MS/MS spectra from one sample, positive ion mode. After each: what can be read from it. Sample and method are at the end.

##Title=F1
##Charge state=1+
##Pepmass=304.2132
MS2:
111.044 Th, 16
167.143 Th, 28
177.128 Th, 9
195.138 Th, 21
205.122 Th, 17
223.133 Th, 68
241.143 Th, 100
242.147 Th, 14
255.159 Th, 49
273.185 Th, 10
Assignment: C15H30NO5+; most likely C15H26O5 as [M+NH4]+. No structure assigned. (p = 0.96). It comes off at 9.4 min.
Peak formulas, by exact mass: 255.159 C14H23O4+; 241.143 C13H21O4+; 223.133 C13H19O3+; 205.122 C13H17O2+; 195.138 C12H19O2+; 177.128 C12H17O+; 167.143 C11H19O+; 111.044 C6H7O2+

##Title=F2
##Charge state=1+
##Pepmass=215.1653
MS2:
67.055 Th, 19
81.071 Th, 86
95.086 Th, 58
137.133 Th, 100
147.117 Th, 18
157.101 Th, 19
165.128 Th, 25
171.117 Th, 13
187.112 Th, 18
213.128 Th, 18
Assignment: C12H23O3+; most likely C12H22O3 as [M+H]+. No structure assigned. (p = 0.91). It comes off at 9.4 min.
Peak formulas, by exact mass: 165.128 C11H17O+; 147.117 C11H15+; 137.133 C10H17+; 95.086 C7H11+; 81.071 C6H9+; 67.055 C5H7+

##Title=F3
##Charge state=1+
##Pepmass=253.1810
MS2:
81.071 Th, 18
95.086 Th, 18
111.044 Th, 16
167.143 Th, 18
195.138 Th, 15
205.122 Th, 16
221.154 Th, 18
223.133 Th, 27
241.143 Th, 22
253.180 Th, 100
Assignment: Composition C15H25O3+; not identified further. (p = 1.00). It comes off at 9.4 min.
Peak formulas, by exact mass: 253.180 C15H25O3+ precursor; 223.133 C13H19O3+; 221.154 C14H21O2+; 205.122 C13H17O2+; 195.138 C12H19O2+; 167.143 C11H19O+; 111.044 C6H7O2+; 95.086 C7H11+; 81.071 C6H9+

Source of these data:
Listed for the study as a whole: Synechococcus, environmental samples
MS platform: Q Exactive HF-X
Preparation in this study: Solid-phase extracted (PPL) marine DOM samples; LC-MS/MS on Q Exactive HF-X, positive ionisation, MS2 acquisition.
Method: positive mode, MS2, Q Exactive HF-X
Study: DOM Interlab-LCMS 2021 - lab 18
Keywords: DOM, Interlab LCMS
